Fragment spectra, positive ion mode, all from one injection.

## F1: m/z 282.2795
S (above 30% of base peak) | 81.070 [C6H9+] / 83.086 [C6H11+] / 95.086 [C7H11+] / 97.101 [C7H13+] / 121.101 [C9H13+] / 135.117 [C10H15+] / 247.242 [C18H31+ (loss of H2O + NH3)] / 282.281 [C18H36NO+ (precursor)]
M (10-30%) | 93.070 [C7H9+] / 107.086 [C8H11+] / 109.101 [C8H13+] / 111.117 [C8H15+] / 149.133 [C11H17+] / 265.253 [C18H33O+ (loss of NH3)]
ID: Ion formula C18H36NO+; adduct and structure open. Estimated probability 1.00. It comes off at 625 s.

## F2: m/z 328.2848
S (above 30% of base peak) | 81.070 [C6H9+] / 95.086 [C7H11+] / 121.101 [C9H13+] / 293.248 [C19H33O2+ (loss of H2O + NH3)] / 296.259 [C18H34NO2+ (loss of CH4O)]
M (10-30%) | 83.086 [C6H11+] / 93.070 [C7H9+] / 97.101 [C7H13+] / 107.086 [C8H11+] / 109.101 [C8H13+] / 135.117 [C10H15+] / 149.133 [C11H17+] / 282.279 [C18H36NO+ (loss of CH2O2)] / 311.260
ID: C19H38NO3+; most likely C19H37NO3 as [M+H]+. No structure assigned. Estimated probability 0.76. It comes off at 638 s.

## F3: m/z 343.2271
S (above 30% of base peak) | 81.070 [C6H9+] / 91.054 [C7H7+] / 93.070 [C7H9+] / 99.081 [C6H11O+] / 105.070 [C8H9+] / 117.070 [C9H9+] / 119.085 [C9H11+] / 131.086 [C10H11+] / 143.086 [C11H11+] / 145.101 / 187.113 [C13H15O+]
M (10-30%) | 95.086 [C7H11+] / 159.117 [C12H15+] / 169.101 [C13H13+]
ID: Ion formula C22H31O3+; adduct and structure open. Estimated probability 1.00. It comes off at 644 s.

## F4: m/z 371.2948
S (above 30% of base peak) | 79.055 [C6H7+] / 81.070 [C6H9+] / 93.070 [C7H9+] / 95.086 [C7H11+] / 107.086 [C8H11+] / 109.101 [C8H13+] / 119.086 [C9H11+]
M (10-30%) | 83.049 [C5H7O+] / 105.070 [C8H9+] / 121.101 [C9H13+] / 133.101 [C10H13+] / 137.096 [C9H13O+] / 145.102 / 159.117 [C12H15+]
ID: Ion formula C25H39O2+; adduct and structure open. Estimated probability 1.00. It comes off at 649 s.

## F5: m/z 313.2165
S (above 30% of base peak) | 93.070 [C7H9+] / 135.080 [C9H11O+] / 313.216 [C21H29O2+ (precursor)]
M (10-30%) | 91.054 [C7H7+] / 105.070 [C8H9+] / 119.086 [C9H11+] / 129.070 [C10H9+] / 131.086 [C10H11+] / 143.086 [C11H11+] / 145.102 / 147.117 [C11H15+] / 157.102 [C12H13+] / 171.117 [C13H15+] / 281.190 [C20H25O+ (loss of CH4O)]
ID: Ion formula C21H29O2+; adduct and structure open. Estimated probability 1.00. It comes off at 648 s.

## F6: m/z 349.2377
S (above 30% of base peak) | 81.070 [C6H9+] / 93.070 [C7H9+] / 95.086 [C7H11+] / 107.086 [C8H11+] / 119.086 [C9H11+] / 133.101 [C10H13+] / 135.081 [C9H11O+] / 317.212 [C20H29O3+ (loss of CH4O)] / 349.238 [C21H33O4+ (precursor)]
M (10-30%) | 105.070 [C8H9+] / 121.101 [C9H13+] / 123.081 [C8H11O+] / 149.096 [C10H13O+] / 331.228
ID: Ion formula C21H33O4+; adduct and structure open. Estimated probability 1.00. It comes off at 628 s.

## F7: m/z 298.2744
S (above 30% of base peak) | 81.070 [C6H9+] / 83.086 [C6H11+] / 95.086 [C7H11+] / 97.101 [C7H13+] / 109.101 [C8H13+] / 123.117 [C9H15+] / 155.143 [C10H19O+] / 245.227 [C18H29+ (loss of 2 H2O + NH3)] / 263.237 [C18H31O+ (loss of H2O + NH3)] / 280.264 [C18H34NO+ (loss of H2O)] / 298.276 [C18H36NO2+ (precursor)]
M (10-30%) | 121.101 [C9H13+] / 133.101 [C10H13+] / 147.117 [C11H15+]
ID: Ion formula C18H36NO2+; adduct and structure open. Estimated probability 1.00. It comes off at 627 s.

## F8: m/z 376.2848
S (above 30% of base peak) | 97.065 [C6H9O+]
M (10-30%) | 79.055 [C6H7+] / 81.070 [C6H9+] / 91.054 [C7H7+] / 93.070 [C7H9+] / 117.070 [C9H9+] / 119.086 [C9H11+] / 131.086 [C10H11+] / 145.101 / 149.096 [C10H13O+] / 161.096 [C11H13O+] / 169.101 [C13H13+] / 187.112 [C13H15O+] / 219.138 [C14H19O2+]
ID: Ion formula C23H38NO3+; adduct and structure open. Estimated probability 0.99. It comes off at 639 s.

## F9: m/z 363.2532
S (above 30% of base peak) | 79.055 [C6H7+] / 81.070 [C6H9+] / 87.081 [C5H11O+] / 91.054 [C7H7+] / 93.070 [C7H9+] / 107.086 [C8H11+] / 121.101 [C9H13+] / 133.101 [C10H13+] / 135.081 [C9H11O+] / 261.185 [C17H25O2+] / 331.263
M (10-30%) | 105.070 [C8H9+] / 133.065 [C9H9O+] / 145.101
ID: Ion formula C22H35O4+; adduct and structure open. Estimated probability 1.00. It comes off at 638 s.

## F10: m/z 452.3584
S (above 30% of base peak) | 117.055 [C5H9O3+]
M (10-30%) | 89.060 [C4H9O2+] / 133.086 [C6H13O3+] / 143.107 [C8H15O2+] / 267.144 [C11H23O7+]
W (below 10%) | 87.044 [C4H7O2+] / 103.039 [C4H7O3+] / 121.086 [C5H13O3+] / 125.096 [C8H13O+] / 131.070 [C6H11O3+] / 149.024 / 161.081 [C7H13O4+] / 207.123 [C9H19O5+] / 253.129 [C10H21O7+]
ID: C23H50NO7+; most likely C23H46O7 as [M+NH4]+. No structure assigned. Class: Carboxylic acids and derivatives. Estimated probability 0.97. It comes off at 648 s.
Possible structures for C23H46O7 [M+NH4]+ (probability): CCCCCCCCCCCCOCCOCCOCCOCCOCC(=O)OC, p=18% | something else, p=82%

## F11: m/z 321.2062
S (above 30% of base peak) | 125.096 [C8H13O+] / 163.076 [C10H11O2+] / 203.128 [C10H19O4+] / 233.154 [C15H21O2+ (loss of C4H8O2)] / 289.180 [C18H25O3+ (loss of CH4O)]
M (10-30%) | 79.055 [C6H7+] / 93.070 [C7H9+] / 97.101 [C7H13+] / 107.086 [C8H11+] / 109.101 [C8H13+] / 135.081 [C9H11O+] / 153.091 [C9H13O2+] / 321.206 [C19H29O4+ (precursor)]
W (below 10%) | 171.102 [C9H15O3+]
ID: C19H29O4+; most likely C19H28O4 as [M+H]+. No structure assigned. Estimated probability 0.98. It comes off at 644 s.

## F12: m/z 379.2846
S (above 30% of base peak) | 347.259 [C22H35O3+ (loss of CH4O)]
M (10-30%) | 107.086 [C8H11+] / 135.080 [C9H11O+] / 177.128 [C12H17O+] / 379.285 [C23H39O4+ (precursor)]
W (below 10%) | 81.070 [C6H9+] / 93.070 [C7H9+] / 95.086 [C7H11+] / 121.101 [C9H13+] / 135.117 [C10H15+] / 147.117 [C11H15+] / 149.096 [C10H13O+] / 165.091 [C10H13O2+] / 209.154 [C13H21O2+]
ID: Ion formula C23H39O4+; adduct and structure open. Estimated probability 0.99. It comes off at 647 s.

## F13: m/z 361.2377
S (above 30% of base peak) | 95.086 [C7H11+] / 109.065 [C7H9O+]
M (10-30%) | 79.055 [C6H7+] / 81.070 [C6H9+] / 91.054 [C7H7+] / 93.070 [C7H9+] / 95.049 [C6H7O+] / 97.065 [C6H9O+] / 105.070 [C8H9+] / 117.070 [C9H9+] / 119.086 [C9H11+] / 131.086 [C10H11+] / 135.081 [C9H11O+] / 149.096 [C10H13O+]
ID: Ion formula C22H33O4+; adduct and structure open. Estimated probability 1.00. It comes off at 632 s.

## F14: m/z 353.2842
S (above 30% of base peak) | 81.070 [C6H9+] / 93.070 [C7H9+] / 95.086 [C7H11+] / 107.086 [C8H11+] / 109.101 [C8H13+] / 119.086 [C9H11+] / 145.101 / 147.117 [C11H15+] / 159.117 [C12H15+] / 353.285 [C25H37O+ (precursor)]
M (10-30%) | 105.070 [C8H9+] / 121.101 [C9H13+] / 133.101 [C10H13+] / 173.133 [C13H17+]
ID: Ion formula C25H37O+; adduct and structure open. Class: Prenol lipids. Estimated probability 1.00. It comes off at 649 s.

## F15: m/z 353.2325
S (above 30% of base peak) | 95.086 [C7H11+] / 107.086 [C8H11+] / 109.101 [C8H13+] / 123.081 [C8H11O+] / 125.096 [C8H13O+] / 163.076 [C10H11O2+] / 165.091 [C10H13O2+] / 203.128 [C10H19O4+] / 233.154 [C15H21O2+] / 235.169 [C15H23O2+] / 276.205 / 289.180 [C18H25O3+ (loss of C2H8O2)] / 293.212 [C18H29O3+ (loss of C2H4O2)] / 321.208
ID: C20H33O5+; most likely C20H32O5 as [M+H]+. No structure assigned. Class: Fatty Acyls. Estimated probability 0.91. It comes off at 634 s.

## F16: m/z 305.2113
S (above 30% of base peak) | 149.096 [C10H13O+] / 305.212 [C19H29O3+ (precursor)]
M (10-30%) | 163.112 [C11H15O+]
W (below 10%) | 93.070 [C7H9+] / 95.086 [C7H11+] / 107.086 [C8H11+] / 109.065 [C7H9O+] / 119.086 [C9H11+] / 121.101 [C9H13+] / 135.081 [C9H11O+] / 137.096 [C9H13O+] / 151.112 [C10H15O+] / 273.185 / 287.238
ID: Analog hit: FA 18:3;O | [M+H-H2O]+ | delta +27.9949 | +CO. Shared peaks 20, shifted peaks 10. Ion formula C19H29O3+. The scaffold is a hypothesis. It comes off at 643 s.

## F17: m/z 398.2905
S (above 30% of base peak) | 117.055 [C5H9O3+] / 255.123 [C13H19O5+] / 349.238 [C21H33O4+ (loss of CH7NO)]
M (10-30%) | 81.070 [C6H9+] / 85.101 [C6H13+] / 95.086 [C7H11+] / 149.096 [C10H13O+] / 177.092 [C11H13O2+] / 261.185 / 317.211 [C20H29O3+ (loss of C2H11NO2)] / 336.298
W (below 10%) | 133.065 [C9H9O+] / 165.091 [C10H13O2+] / 353.325
ID: C22H40NO5+; most likely C22H36O5 as [M+NH4]+. No structure assigned. Estimated probability 0.92. It comes off at 650 s.

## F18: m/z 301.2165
S (above 30% of base peak) | 107.086 [C8H11+] / 109.101 [C8H13+] / 151.112 [C10H15O+] / 241.195 [C18H25+ (loss of C2H4O2)] / 259.206 [C18H27O+ (loss of C2H2O)] / 283.206 [C20H27O+ (loss of H2O)] / 301.216 [C20H29O2+ (precursor)]
M (10-30%) | 133.101 [C10H13+] / 157.102 [C12H13+] / 171.117 [C13H15+] / 185.133 [C14H17+] / 199.148 [C15H19+] / 241.159 [C17H21O+ (loss of C3H8O)] / 269.154
ID: Ion formula C20H29O2+; adduct and structure open. Estimated probability 1.00. It comes off at 627 s.

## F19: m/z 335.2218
S (above 30% of base peak) | 303.196 [C19H27O3+ (loss of CH4O)] / 335.223 [C20H31O4+ (precursor)]
M (10-30%) | 81.070 [C6H9+] / 93.070 [C7H9+] / 107.086 [C8H11+] / 119.086 [C9H11+] / 135.081 [C9H11O+] / 137.096 [C9H13O+] / 149.096 [C10H13O+] / 161.096 [C11H13O+] / 175.112 [C12H15O+] / 179.107 [C11H15O2+] / 271.170 [C18H23O2+ (loss of C2H8O2)]
W (below 10%) | 133.101 [C10H13+]
ID: Ion formula C20H31O4+; adduct and structure open. Estimated probability 1.00. It comes off at 640 s.

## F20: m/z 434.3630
S (above 30% of base peak) | 79.055 [C6H7+] / 81.070 [C6H9+] / 93.070 [C7H9+] / 95.086 [C7H11+] / 105.070 [C8H9+] / 107.086 [C8H11+] / 109.065 [C7H9O+] / 109.101 [C8H13+] / 119.086 [C9H11+] / 135.117 [C10H15+] / 137.096 [C9H13O+] / 145.101 / 159.117 [C12H15+] / 219.175 [C15H23O+]
ID: C27H48NO3+; most likely C27H44O3 as [M+NH4]+. No structure assigned. Estimated probability 0.78. It comes off at 648 s.

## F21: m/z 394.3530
S (above 30% of base peak) | 85.101 [C6H13+] / 89.060 / 133.086 / 195.123 [C8H19O5+] / 377.327 [C21H45O5+ (loss of NH3)]
M (10-30%) | 85.065 [C5H9O+] / 177.113
W (below 10%) | 97.101 [C7H13+] / 107.070 [C4H11O3+] / 113.096 [C7H13O+] / 149.024 / 151.097 [C6H15O4+] / 317.212 / 349.238
ID: C21H48NO5+; most likely C21H44O5 as [M+NH4]+. No structure assigned. Class: Organooxygen compounds. Estimated probability 0.95. It comes off at 645 s.
Possible structures for C21H44O5 [M+NH4]+ (probability): 2-[2-[2-(2-tridecoxyethoxy)ethoxy]ethoxy]ethanol, CCCCCCCCCCCCCOCCOCCOCCOCCO, p=39% | 2-[2-[2-[2-(11-methyldodecoxy)ethoxy]ethoxy]ethoxy]ethanol, CC(C)CCCCCCCCCCOCCOCCOCCOCCO, p=11% | CCCCCCCCCC(C)CCOCCOCCOCCOCCO (in silico), p=3% | something else, p=47%

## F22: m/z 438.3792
S (above 30% of base peak) | 85.101 [C6H13+] / 89.060 / 133.086 / 239.149 [C10H23O6+] / 421.353 [C23H49O6+ (loss of NH3)]
M (10-30%) | 81.070 [C6H9+] / 107.086 [C8H11+] / 109.101 [C8H13+] / 125.096 [C8H13O+] / 149.024 / 275.238
W (below 10%) | 97.101 [C7H13+] / 143.107 [C8H15O2+] / 177.112
ID: C23H52NO6+; most likely C23H48O6 as [M+NH4]+. No structure assigned. Estimated probability 0.92. It comes off at 644 s.
Possible structures for C23H48O6 [M+NH4]+ (probability): 2-[2-[2-[2-(2-tridecoxyethoxy)ethoxy]ethoxy]ethoxy]ethanol, CCCCCCCCCCCCCOCCOCCOCCOCCOCCO, p=30% | something else, p=70%

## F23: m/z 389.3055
S (above 30% of base peak) | 81.070 [C6H9+] / 93.070 [C7H9+] / 95.086 [C7H11+] / 105.070 [C8H9+] / 107.086 [C8H11+] / 109.101 [C8H13+] / 119.086 [C9H11+] / 121.101 [C9H13+] / 133.101 [C10H13+] / 135.117 [C10H15+] / 137.096 [C9H13O+] / 145.101 / 159.117 [C12H15+] / 161.133 [C12H17+]
ID: C25H41O3+; most likely C25H40O3 as [M+H]+. No structure assigned. Estimated probability 0.71. It comes off at 649 s.

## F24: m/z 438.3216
S (above 30% of base peak) | 81.070 [C6H9+] / 89.060 / 95.086 [C7H11+] / 121.101 [C9H13+] / 135.117 [C10H15+] / 161.133 [C12H17+] / 283.242 / 318.279 [C21H36NO+] / 343.264 [C23H35O2+ (loss of C2H9NO3)] / 402.301 [C25H40NO3+ (loss of 2 H2O)] / 420.311 [C25H42NO4+ (loss of H2O)] / 438.322 [C25H44NO5+ (precursor)]
M (10-30%) | 107.086 [C8H11+] / 109.101 [C8H13+]
ID: Ion formula C25H44NO5+; adduct and structure open. Estimated probability 0.99. It comes off at 641 s.

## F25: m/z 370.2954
S (above 30% of base peak) | 89.060 / 121.065 [C8H9O+] / 165.091 [C10H13O2+] / 227.128 [C12H19O4+]
M (10-30%) | 85.101 [C6H13+] / 93.070 [C7H9+] / 133.086
W (below 10%) | 91.054 / 95.049 [C6H7O+] / 139.075 [C8H11O2+] / 147.081 [C10H11O+] / 183.102 / 209.117 / 321.207
ID: C21H40NO4+; most likely C21H36O4 as [M+NH4]+. No structure assigned. Class: Phenol ethers. Estimated probability 0.99. It comes off at 637 s.
Possible structures for C21H36O4 [M+NH4]+ (probability): CCCCCCC(C)(C)c1ccc(OCCOCCOCCO)cc1, p=29% | something else, p=71%

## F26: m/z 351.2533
S (above 30% of base peak) | 149.096 [C10H13O+] / 319.227 [C20H31O3+ (loss of CH4O)]
M (10-30%) | 93.070 [C7H9+] / 121.101 [C9H13+] / 153.127 [C10H17O+] / 163.112 [C11H15O+] / 181.122 [C11H17O2+] / 351.253 [C21H35O4+ (precursor)]
W (below 10%) | 81.070 [C6H9+] / 95.086 [C7H11+] / 107.086 [C8H11+] / 147.117 [C11H15+] / 151.112 [C10H15O+] / 165.091 [C10H13O2+]
ID: Ion formula C21H35O4+; adduct and structure open. Estimated probability 1.00. It comes off at 630 s.

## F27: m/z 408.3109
S (above 30% of base peak) | 89.060 / 133.101 [C10H13+] / 195.123
M (10-30%) | 107.086 [C8H11+] / 109.065 [C7H9O+] / 109.101 [C8H13+] / 119.085 [C9H11+] / 131.086 [C10H11+] / 133.086
W (below 10%) | 81.070 [C6H9+] / 95.086 [C7H11+] / 145.101 / 149.097 [C10H13O+] / 171.117 [C13H15+]
ID: C24H42NO4+; most likely C24H38O4 as [M+NH4]+. No structure assigned. Estimated probability 0.92. It comes off at 642 s.

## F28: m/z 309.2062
S (above 30% of base peak) | 221.154 [C14H21O2+ (loss of C4H8O2)]
M (10-30%) | 203.143 [C14H19O+] / 277.180 [C17H25O3+ (loss of CH4O)]
W (below 10%) | 95.049 / 113.060 / 119.086 / 133.101 / 145.086 / 151.076 / 161.096 / 179.107 / 217.159 / 221.118 / 235.169
ID: Ion formula C18H29O4+; adduct and structure open. Estimated probability 0.98. It comes off at 628 s.

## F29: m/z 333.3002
S (above 30% of base peak) | 89.060 / 151.097 [C6H15O4+]
M (10-30%) | 81.070 [C6H9+] / 85.101 [C6H13+] / 91.054 [C7H7+] / 99.044 [C5H7O2+] / 117.070 / 131.071 [C6H11O3+] / 131.085 / 133.086
W (below 10%) | 93.070 [C7H9+] / 95.086 [C7H11+] / 129.070 / 145.102
ID: C19H41O4+; most likely C19H40O4 as [M+H]+. No structure assigned. Estimated probability 0.94. It comes off at 655 s.
Possible structures for C19H40O4 [M+H]+ (probability): 2-[2-(2-tridecoxyethoxy)ethoxy]ethanol, CCCCCCCCCCCCCOCCOCCOCCO, p=51% | something else, p=49%

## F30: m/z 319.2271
S (above 30% of base peak) | 89.060 / 151.097
M (10-30%) | 133.086 / 149.096 [C10H13O+] / 319.228 [C20H31O3+ (precursor)]
W (below 10%) | 81.070 [C6H9+] / 85.101 [C6H13+] / 95.086 [C7H11+] / 107.070 [C4H11O3+] / 109.101 [C8H13+] / 121.102 [C9H13+] / 123.081 [C8H11O+] / 135.081 [C9H11O+] / 163.112 [C11H15O+]
ID: Ion formula C20H31O3+; adduct and structure open. Estimated probability 1.00. May be an in-source fragment of F26. It comes off at 632 s.

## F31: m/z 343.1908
S (above 30% of base peak) | 101.060 [C5H9O2+] / 129.055 [C6H9O3+] / 311.165 [C20H23O3+ (loss of CH4O)]
M (10-30%) | 81.070 [C6H9+] / 95.086 [C7H11+] / 107.049 [C7H7O+] / 133.065 [C9H9O+] / 147.044 [C9H7O2+] / 149.060 [C9H9O2+] / 215.107 [C14H15O2+] / 263.237 / 283.170 [C19H23O2+ (loss of C2H4O2)] / 298.274 / 343.191 [C21H27O4+ (precursor)]
ID: Ion formula C21H27O4+; adduct and structure open. Possibly formed in the source. Estimated probability 0.99. It comes off at 633 s.

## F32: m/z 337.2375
S (above 30% of base peak) | 249.185 [C16H25O2+ (loss of C4H8O2)]
M (10-30%) | 89.060 / 151.097 [C6H15O4+] / 221.154 [C14H21O2+]
W (below 10%) | 85.101 [C6H13+] / 86.105 / 90.063 / 133.086 / 134.089 / 151.076 / 152.100 / 305.211 / 320.288 / 337.237 [C20H33O4+ (precursor)]
ID: C20H33O4+; most likely C20H32O4 as [M+H]+. No structure assigned. Estimated probability 0.94. It comes off at 646 s.

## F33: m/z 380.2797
S (above 30% of base peak) | 81.070 [C6H9+] / 89.060 / 91.054 [C7H7+] / 93.070 [C7H9+] / 117.055 [C5H9O3+] / 117.070 [C9H9+] / 131.086 [C10H11+] / 141.070 [C11H9+] / 145.101 / 157.101 [C12H13+] / 159.117 [C12H15+] / 169.101 [C13H13+] / 183.117 [C14H15+] / 195.123
ID: C22H38NO4+; most likely C22H34O4 as [M+NH4]+. No structure assigned. Estimated probability 0.87. It comes off at 640 s.
Possible structures for C22H34O4 [M+NH4]+ (probability): dimethyl (5Z,8Z,11Z,14Z)-icosa-5,8,11,14-tetraenedioate, COC(=O)CCCC=CCC=CCC=CCC=CCCCCC(=O)OC, p=12% | something else, p=88%

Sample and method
Source given for the study: Ocean Environmental Samples
Acquired on: Q Exactive
Method: Q Exactive
Study: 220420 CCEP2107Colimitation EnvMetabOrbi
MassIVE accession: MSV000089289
